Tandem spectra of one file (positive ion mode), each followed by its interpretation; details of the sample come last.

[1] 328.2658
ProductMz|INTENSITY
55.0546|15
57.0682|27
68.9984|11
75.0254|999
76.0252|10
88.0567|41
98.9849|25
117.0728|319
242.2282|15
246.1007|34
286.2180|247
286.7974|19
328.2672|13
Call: Not annotated. Observed at 5.5 min.

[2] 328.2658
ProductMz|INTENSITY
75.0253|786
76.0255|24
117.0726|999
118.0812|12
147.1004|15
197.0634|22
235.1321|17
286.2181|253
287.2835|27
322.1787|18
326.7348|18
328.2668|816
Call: No confident match or formula. Observed at 5.5 min.

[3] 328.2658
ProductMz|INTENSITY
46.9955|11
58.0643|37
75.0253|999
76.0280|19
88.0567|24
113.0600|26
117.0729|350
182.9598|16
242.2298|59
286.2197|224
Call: Unknown. Observed at 5.5 min.

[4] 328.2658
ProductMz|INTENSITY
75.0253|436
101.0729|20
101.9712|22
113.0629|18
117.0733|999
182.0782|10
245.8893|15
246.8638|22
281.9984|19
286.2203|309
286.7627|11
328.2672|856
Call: Unassigned. Observed at 5.4 min.

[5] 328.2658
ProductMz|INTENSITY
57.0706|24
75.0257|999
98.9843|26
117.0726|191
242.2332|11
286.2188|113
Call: Unknown. Observed at 6.2 min.

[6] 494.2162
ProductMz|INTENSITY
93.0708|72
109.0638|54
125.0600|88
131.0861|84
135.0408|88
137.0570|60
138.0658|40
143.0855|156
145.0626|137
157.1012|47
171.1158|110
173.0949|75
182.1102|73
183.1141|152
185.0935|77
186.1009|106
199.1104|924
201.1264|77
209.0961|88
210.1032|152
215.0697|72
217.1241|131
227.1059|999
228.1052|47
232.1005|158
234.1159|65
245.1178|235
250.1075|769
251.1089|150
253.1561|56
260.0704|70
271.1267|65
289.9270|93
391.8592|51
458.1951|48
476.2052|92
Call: Ion formula C28H32NO7+; adduct and structure open. Confidence 0.91. Observed at 5.5 min.
Peak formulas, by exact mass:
m/z 109.0638 C7H9O+
m/z 125.0600 C7H9O2+
m/z 131.0861 C10H11+
m/z 143.0855 C11H11+
m/z 157.1012 C12H13+
m/z 171.1158 C13H15+
m/z 173.0949 C12H13O+
m/z 199.1104 C14H15O+
m/z 201.1264 C14H17O+
m/z 209.0961 C15H13O+
m/z 210.1032 C15H14O+•
m/z 215.0697 C13H11O3+
m/z 227.1059 C15H15O2+
m/z 250.1075 C13H16NO4+
m/z 260.0704 C17H10NO2+
m/z 458.1951 C28H28NO5+ loss of 2 H2O
m/z 476.2052 C28H30NO6+ loss of H2O

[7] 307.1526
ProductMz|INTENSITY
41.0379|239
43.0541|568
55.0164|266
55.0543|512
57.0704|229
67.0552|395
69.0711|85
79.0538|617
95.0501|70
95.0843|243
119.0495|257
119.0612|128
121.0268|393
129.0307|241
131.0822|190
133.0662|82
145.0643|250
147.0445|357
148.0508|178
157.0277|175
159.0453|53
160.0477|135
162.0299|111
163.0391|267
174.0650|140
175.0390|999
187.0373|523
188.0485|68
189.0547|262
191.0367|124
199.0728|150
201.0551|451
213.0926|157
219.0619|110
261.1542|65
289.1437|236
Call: Ion formula C17H23O5+; adduct and structure open. Confidence 0.98. Observed at 6.1 min.
Peak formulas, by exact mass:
m/z 41.0379 C3H5+
m/z 43.0541 C3H7+
m/z 55.0543 C4H7+
m/z 57.0704 C4H9+
m/z 79.0538 C6H7+
m/z 119.0495 C8H7O+
m/z 145.0643 C10H9O+
m/z 147.0445 C9H7O2+
m/z 162.0299 C9H6O3+•
m/z 163.0391 C9H7O3+
m/z 175.0390 C10H7O3+
m/z 189.0547 C11H9O3+
m/z 289.1437 C17H21O4+ loss of H2O

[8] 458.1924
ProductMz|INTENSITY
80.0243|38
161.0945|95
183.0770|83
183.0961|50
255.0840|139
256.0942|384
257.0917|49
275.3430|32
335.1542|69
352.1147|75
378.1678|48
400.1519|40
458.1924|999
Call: Ion formula C26H29NNaO5+; adduct and structure open. Another ion of the same compound would help confirm this. Confidence 0.97. Observed at 5.9 min.
Peak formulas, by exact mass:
m/z 183.0770 C11H12NaO+
m/z 256.0942 C13H15NNaO3+
m/z 352.1147 C18H19NNaO5+
m/z 378.1678 C21H25NNaO4+ loss of C5H4O
m/z 400.1519 C23H23NNaO4+ loss of C3H6O
m/z 458.1924 precursor

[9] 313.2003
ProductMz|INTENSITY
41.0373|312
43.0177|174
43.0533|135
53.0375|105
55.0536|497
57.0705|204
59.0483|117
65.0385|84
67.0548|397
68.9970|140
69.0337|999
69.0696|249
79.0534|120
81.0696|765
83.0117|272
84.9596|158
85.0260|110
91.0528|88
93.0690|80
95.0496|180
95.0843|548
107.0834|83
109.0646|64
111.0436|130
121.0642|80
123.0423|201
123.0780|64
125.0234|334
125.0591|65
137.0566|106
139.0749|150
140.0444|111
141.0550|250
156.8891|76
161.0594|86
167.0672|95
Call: Ion C17H29O5+, likely [M+H]+ of C17H28O5; structure open. Confidence 0.95. Observed at 5.4 min.
Peak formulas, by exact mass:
m/z 43.0177 C2H3O+
m/z 43.0533 C3H7+
m/z 55.0536 C4H7+
m/z 57.0705 C4H9+
m/z 59.0483 C3H7O+
m/z 65.0385 C5H5+
m/z 67.0548 C5H7+
m/z 68.9970 C3HO2+
m/z 69.0337 C4H5O+
m/z 69.0696 C5H9+
m/z 79.0534 C6H7+
m/z 81.0696 C6H9+
m/z 83.0117 C4H3O2+
m/z 93.0690 C7H9+
m/z 95.0496 C6H7O+
m/z 109.0646 C7H9O+
m/z 111.0436 C6H7O2+
m/z 121.0642 C8H9O+
m/z 125.0234 C6H5O3+
m/z 125.0591 C7H9O2+
m/z 139.0749 C8H11O2+
m/z 141.0550 C7H9O3+
m/z 161.0594 C10H9O2+

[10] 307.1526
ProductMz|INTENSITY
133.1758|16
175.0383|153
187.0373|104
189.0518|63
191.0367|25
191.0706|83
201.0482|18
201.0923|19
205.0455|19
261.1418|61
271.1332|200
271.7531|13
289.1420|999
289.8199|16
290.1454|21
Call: Ion C17H23O5+, likely [M+H]+ of C17H22O5; structure open. Confidence 0.95. Observed at 6.1 min.
Peak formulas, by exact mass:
m/z 175.0383 C10H7O3+
m/z 191.0706 C11H11O3+
m/z 271.1332 C17H19O3+ loss of 2 H2O
m/z 289.1420 C17H21O4+ loss of H2O

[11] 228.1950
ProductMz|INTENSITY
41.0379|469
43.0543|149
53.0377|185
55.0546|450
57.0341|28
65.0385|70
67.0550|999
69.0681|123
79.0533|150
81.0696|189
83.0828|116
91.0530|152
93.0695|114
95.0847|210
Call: Ion formula C13H26NO2+; adduct and structure open. Confidence 0.99. Observed at 5.4 min.
Peak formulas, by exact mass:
m/z 41.0379 C3H5+
m/z 43.0543 C3H7+
m/z 53.0377 C4H5+
m/z 55.0546 C4H7+
m/z 65.0385 C5H5+
m/z 67.0550 C5H7+
m/z 79.0533 C6H7+
m/z 81.0696 C6H9+
m/z 93.0695 C7H9+
m/z 95.0847 C7H11+

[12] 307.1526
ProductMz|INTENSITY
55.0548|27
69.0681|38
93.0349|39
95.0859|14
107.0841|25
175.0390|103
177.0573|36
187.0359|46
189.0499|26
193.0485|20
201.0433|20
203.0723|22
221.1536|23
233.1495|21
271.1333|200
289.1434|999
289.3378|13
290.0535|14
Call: Ion C17H23O5+, likely [M+H]+ of C17H22O5; structure open. Confidence 0.94. Observed at 6.2 min.
Peak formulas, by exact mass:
m/z 175.0390 C10H7O3+
m/z 271.1333 C17H19O3+ loss of 2 H2O
m/z 289.1434 C17H21O4+ loss of H2O

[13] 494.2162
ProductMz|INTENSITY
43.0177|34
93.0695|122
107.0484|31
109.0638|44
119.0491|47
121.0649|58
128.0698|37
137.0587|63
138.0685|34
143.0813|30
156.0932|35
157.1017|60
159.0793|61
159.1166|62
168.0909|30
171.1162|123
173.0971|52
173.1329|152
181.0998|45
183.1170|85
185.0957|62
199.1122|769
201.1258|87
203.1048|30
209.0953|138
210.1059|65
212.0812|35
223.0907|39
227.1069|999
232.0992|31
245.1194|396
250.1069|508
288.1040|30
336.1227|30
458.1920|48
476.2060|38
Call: Ion formula C28H32NO7+; adduct and structure open. Confidence 0.91. Observed at 5.4 min.
Peak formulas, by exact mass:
m/z 93.0695 C7H9+
m/z 109.0638 C7H9O+
m/z 119.0491 C8H7O+
m/z 121.0649 C8H9O+
m/z 137.0587 C8H9O2+
m/z 157.1017 C12H13+
m/z 159.0793 C11H11O+
m/z 159.1166 C12H15+
m/z 171.1162 C13H15+
m/z 173.1329 C13H17+
m/z 183.1170 C14H15+
m/z 185.0957 C13H13O+
m/z 199.1122 C14H15O+
m/z 209.0953 C15H13O+
m/z 227.1069 C15H15O2+
m/z 245.1194 C18H15N+•
m/z 250.1069 C13H16NO4+

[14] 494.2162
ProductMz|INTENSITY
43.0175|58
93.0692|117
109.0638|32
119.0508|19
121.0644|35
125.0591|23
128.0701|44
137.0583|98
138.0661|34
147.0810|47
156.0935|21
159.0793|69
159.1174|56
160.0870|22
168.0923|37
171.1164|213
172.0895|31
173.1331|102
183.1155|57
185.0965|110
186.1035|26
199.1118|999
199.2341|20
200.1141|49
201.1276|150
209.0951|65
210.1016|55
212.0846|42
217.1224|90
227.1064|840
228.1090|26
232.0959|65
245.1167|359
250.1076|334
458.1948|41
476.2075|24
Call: Ion formula C28H32NO7+; adduct and structure open. Confidence 0.91. Observed at 5.4 min.
Peak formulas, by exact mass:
m/z 43.0175 C2H3O+
m/z 93.0692 C7H9+
m/z 128.0701 C6H10NO2+
m/z 147.0810 C10H11O+
m/z 159.0793 C11H11O+
m/z 159.1174 C12H15+
m/z 171.1164 C13H15+
m/z 173.1331 C13H17+
m/z 185.0965 C13H13O+
m/z 199.1118 C14H15O+
m/z 201.1276 C14H17O+
m/z 209.0951 C15H13O+
m/z 217.1224 C14H17O2+
m/z 227.1064 C15H15O2+
m/z 232.0959 C13H14NO3+
m/z 245.1167 C15H17O3+
m/z 250.1076 C13H16NO4+
m/z 458.1948 C28H28NO5+ loss of 2 H2O

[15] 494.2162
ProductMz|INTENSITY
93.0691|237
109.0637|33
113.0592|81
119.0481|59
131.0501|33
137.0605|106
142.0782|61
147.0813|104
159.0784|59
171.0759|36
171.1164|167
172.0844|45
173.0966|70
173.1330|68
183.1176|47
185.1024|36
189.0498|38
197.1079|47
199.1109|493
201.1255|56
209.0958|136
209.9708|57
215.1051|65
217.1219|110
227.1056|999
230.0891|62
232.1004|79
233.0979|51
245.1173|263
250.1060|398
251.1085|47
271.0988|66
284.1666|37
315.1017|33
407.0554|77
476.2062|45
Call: Ion formula C28H32NO7+; adduct and structure open. Confidence 0.91. Observed at 5.6 min.
Peak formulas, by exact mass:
m/z 93.0691 C7H9+
m/z 113.0592 C6H9O2+
m/z 119.0481 C8H7O+
m/z 171.1164 C13H15+
m/z 173.0966 C12H13O+
m/z 173.1330 C13H17+
m/z 199.1109 C14H15O+
m/z 209.0958 C15H13O+
m/z 217.1219 C14H17O2+
m/z 227.1056 C15H15O2+
m/z 245.1173 C15H17O3+
m/z 250.1060 C13H16NO4+
m/z 476.2062 C28H30NO6+ loss of H2O

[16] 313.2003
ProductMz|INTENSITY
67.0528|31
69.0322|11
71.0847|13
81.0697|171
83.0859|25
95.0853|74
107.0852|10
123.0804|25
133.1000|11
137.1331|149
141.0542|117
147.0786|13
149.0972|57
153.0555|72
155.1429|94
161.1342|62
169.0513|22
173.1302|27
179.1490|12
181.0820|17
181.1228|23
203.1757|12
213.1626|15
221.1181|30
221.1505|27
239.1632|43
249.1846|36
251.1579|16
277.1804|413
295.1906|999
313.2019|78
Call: Ion C17H29O5+, likely [M+H]+ of C17H28O5; structure open. Class: Fatty Acyls. Confidence 0.95. Observed at 5.4 min.
Candidates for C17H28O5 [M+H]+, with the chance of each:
0.18 CCCCCCCC(O)CC(O)Cc1cc(O)c(C)c(=O)o1
0.82 not listed
Peak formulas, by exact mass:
m/z 81.0697 C6H9+
m/z 95.0853 C7H11+
m/z 137.1331 C10H17+
m/z 141.0542 C7H9O3+
m/z 155.1429 C10H19O+
m/z 239.1632 C14H23O3+ loss of C3H6O2
m/z 277.1804 C17H25O3+ loss of 2 H2O
m/z 295.1906 C17H27O4+ loss of H2O
m/z 313.2019 precursor

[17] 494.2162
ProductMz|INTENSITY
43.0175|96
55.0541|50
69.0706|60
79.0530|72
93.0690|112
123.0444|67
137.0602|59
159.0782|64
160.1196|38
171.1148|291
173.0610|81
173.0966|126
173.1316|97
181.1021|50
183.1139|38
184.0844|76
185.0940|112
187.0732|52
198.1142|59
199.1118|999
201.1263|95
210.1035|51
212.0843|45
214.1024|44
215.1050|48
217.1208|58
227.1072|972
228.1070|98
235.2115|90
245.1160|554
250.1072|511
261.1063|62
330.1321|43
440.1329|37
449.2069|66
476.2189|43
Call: Ion formula C28H32NO7+; adduct and structure open. Confidence 0.91. Observed at 5.5 min.
Peak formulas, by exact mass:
m/z 43.0175 C2H3O+
m/z 55.0541 C4H7+
m/z 69.0706 C5H9+
m/z 93.0690 C7H9+
m/z 123.0444 C7H7O2+
m/z 137.0602 C8H9O2+
m/z 173.0966 C12H13O+
m/z 173.1316 C13H17+
m/z 199.1118 C14H15O+
m/z 201.1263 C14H17O+
m/z 227.1072 C15H15O2+
m/z 228.1070 C7H18NO7+
m/z 245.1160 C15H17O3+
m/z 250.1072 C13H16NO4+
m/z 330.1321 C18H20NO5+

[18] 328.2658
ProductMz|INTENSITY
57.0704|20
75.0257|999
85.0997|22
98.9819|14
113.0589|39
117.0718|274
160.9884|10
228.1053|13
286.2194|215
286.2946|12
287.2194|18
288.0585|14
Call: No annotation. Observed at 5.4 min.

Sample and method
Source: Penicillium atrosanguineum
MS platform: 6545 Q-TOF LC/MS
Preparation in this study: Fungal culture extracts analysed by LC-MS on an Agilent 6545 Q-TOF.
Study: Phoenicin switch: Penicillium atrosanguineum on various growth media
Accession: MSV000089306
